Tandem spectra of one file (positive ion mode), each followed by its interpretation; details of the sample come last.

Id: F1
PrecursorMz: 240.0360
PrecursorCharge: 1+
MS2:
62.0061 = 107 (CH4NS+ loss of C6H10O4S)
69.0694 = 40 (C5H9+ loss of C2H5NO4S2)
78.9672 = 111 (CH3S2+ loss of C6H11NO4)
83.9749 = 42
85.0121 = 55
86.9562 = 42
88.0215 = 404 (C3H6NS+ loss of C4H8O4S)
88.0391 = 335 (C3H6NO2+ loss of C4H8O2S2)
94.9614 = 128 (CH3OS2+ loss of C6H11NO3)
95.0859 = 205 (C7H11+ loss of H3NO4S2)
105.0340 = 64 (C7H5O+ loss of H9NO3S2)
106.9618 = 40 (C2H3OS2+ loss of C5H11NO3)
134.0270 = 999 (C4H8NO2S+ loss of C3H6O2S)
136.0219 = 79 (C7H6NS+ loss of H8O4S)
136.9731 = 141 (C3H5O2S2+ loss of C4H9NO2)
158.9899 = 52
170.9352 = 51
174.0519 = 45
175.0529 = 40
181.0700 = 41
187.1437 = 49
192.0190 = 41
224.1088 = 41
Assignment: C7H14NO4S2+; most likely C7H13NO4S2 as [M+H]+. No structure assigned. Class: Carboxylic acids and derivatives. Observed at 4.0 min.

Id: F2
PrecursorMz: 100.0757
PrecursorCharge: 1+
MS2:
56.9647 = 48
58.0284 = 207 (C2H4NO+ loss of C3H6)
58.9534 = 12
59.0253 = 13
59.0324 = 24
61.0068 = 38
65.9654 = 35
67.0415 = 22
69.0339 = 112 (C4H5O+ loss of CH5N)
70.0132 = 14
70.9785 = 11
70.9895 = 12
71.0479 = 24
71.9296 = 33
71.9754 = 14
72.0798 = 13
72.9288 = 13
72.9349 = 13
77.0370 = 15
78.9959 = 13
79.0183 = 43
80.0207 = 11
80.9458 = 10
80.9749 = 10
80.9809 = 17
81.0697 = 13
82.0150 = 18
82.0648 = 22 (C5H8N+ loss of H2O)
82.0741 = 14
87.0043 = 13
88.0233 = 61
90.9472 = 12
92.0489 = 12
93.0582 = 13
98.0609 = 22
100.0760 = 999 (C5H10NO+ (precursor))
Assignment: Composition C5H10NO+; not identified further. Observed at 4.8 min.

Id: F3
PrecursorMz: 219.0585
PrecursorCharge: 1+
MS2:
73.0106 = 178 (C3H5S+ loss of C8H6N2O)
201.0487 = 999 (C11H9N2S+ loss of H2O)
202.0517 = 168
203.0450 = 48
219.0592 = 125 (C11H11N2OS+ (precursor))
Assignment: C11H11N2OS+; most likely C11H10N2OS as [M+H]+. No structure assigned. Observed at 5.4 min.

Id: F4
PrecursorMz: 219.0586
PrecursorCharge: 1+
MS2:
73.0108 = 111 (C3H5S+ loss of C8H6N2O)
201.0487 = 999 (C11H9N2S+ loss of H2O)
202.0517 = 163
203.0446 = 52
219.0593 = 118 (C11H11N2OS+ (precursor))
Assignment: C11H11N2OS+; most likely C11H10N2OS as [M+H]+. No structure assigned. Observed at 5.4 min.

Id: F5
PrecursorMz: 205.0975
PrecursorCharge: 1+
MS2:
84.9598 = 132
117.0704 = 51 (C9H9+ loss of C2H4N2O2)
118.0653 = 517 (C8H8N+ (*c1c[nH]c2ccccc12))
119.0681 = 46
130.0659 = 73 (C9H8N+ indolylmethyl (quinolinium))
132.0809 = 126 (C9H10N+ (*Cc1c[nH]c2ccccc12))
142.0657 = 50 (C10H8N+ loss of CH5NO2)
143.0734 = 51
144.0809 = 230 (C10H10N+ loss of CH3NO2)
146.0603 = 999 (C9H8NO+ loss of C2H5NO)
147.0640 = 74
159.0921 = 103 (C10H11N2+ tryptophan immonium)
170.0603 = 58 (C11H8NO+ loss of H2O + NH3)
178.0322 = 46
188.0715 = 261 (C11H10NO2+ loss of NH3)
189.0752 = 45
190.0316 = 68
Assignment: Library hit: Tryptophan; C11H12N2O2; [M+H]+; NC(Cc1c[nH]c2ccccc12)C(=O)O. Belongs to Organoheterocyclic compounds / Indoles and derivatives. Observed at 5.6 min.

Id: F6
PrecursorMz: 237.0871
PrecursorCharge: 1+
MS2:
58.9602 = 194
71.0862 = 98
84.9597 = 222
88.0399 = 127 (C3H6NO2+ loss of C8H7NO2)
95.0863 = 76 (C7H11+ loss of C4H2N2O4)
98.9746 = 70
99.9873 = 315
117.9982 = 87
120.0453 = 111 (C7H6NO+ loss of C4H7NO3)
146.0589 = 77
147.0557 = 94 (C8H7N2O+ loss of C3H6O3)
160.0636 = 115 (C9H8N2O+•)
161.0721 = 318 (C9H9N2O+ loss of C2H4O3)
161.9179 = 79
162.0753 = 126
169.9329 = 103
173.0718 = 519 (C10H9N2O+ loss of CH2O2 + H2O)
174.0746 = 79
175.0504 = 134 (C9H7N2O2+ loss of C2H6O2)
176.0541 = 90
177.0663 = 70 (C9H9N2O2+ loss of C2H4O2)
183.0557 = 179 (C11H7N2O+ loss of 3 H2O)
189.0668 = 999 (C10H9N2O2+ loss of CH4O2)
190.0686 = 170
201.0677 = 779
203.9374 = 161
204.0122 = 84
213.9235 = 287
218.9361 = 77
219.0587 = 116
219.0767 = 659 (C11H11N2O3+ loss of H2O)
220.0810 = 154
222.0222 = 151
231.0769 = 92
234.9528 = 95
237.0874 = 515 (C11H13N2O4+ (precursor))
Assignment: C11H13N2O4+; most likely C11H12N2O4 as [M+H]+. No structure assigned. Class: Diazanaphthalenes. Observed at 5.4 min.
Possible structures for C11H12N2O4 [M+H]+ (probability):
OCC(O)C(O)c1nc(O)c2ccccc2n1 (in silico), p=0.10
none of these, p=0.90

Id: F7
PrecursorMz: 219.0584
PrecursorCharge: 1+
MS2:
73.0109 = 117 (C3H5S+ loss of C8H6N2O)
201.0486 = 999 (C11H9N2S+ loss of H2O)
202.0517 = 135
219.0597 = 106 (C11H11N2OS+ (precursor))
Assignment: C11H11N2OS+; most likely C11H10N2OS as [M+H]+. No structure assigned. Observed at 5.5 min.

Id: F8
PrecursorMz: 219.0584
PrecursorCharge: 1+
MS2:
73.0108 = 128 (C3H5S+ loss of C8H6N2O)
201.0485 = 999 (C11H9N2S+ loss of H2O)
202.0523 = 152
203.0437 = 41
219.0595 = 124 (C11H11N2OS+ (precursor))
Assignment: C11H11N2OS+; most likely C11H10N2OS as [M+H]+. No structure assigned. Observed at 5.5 min.

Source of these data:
Organism or sample type: Pseudomonas protegens
Acquired on: maXis
Preparation in this study: Cultures grown in DMBgly, KsB, MM9 or R4 media; extracts analysed by LC-MS/MS on a maXis qTOF.
Sample metadata: medium: DMBgly; strain: Pf5
Dataset: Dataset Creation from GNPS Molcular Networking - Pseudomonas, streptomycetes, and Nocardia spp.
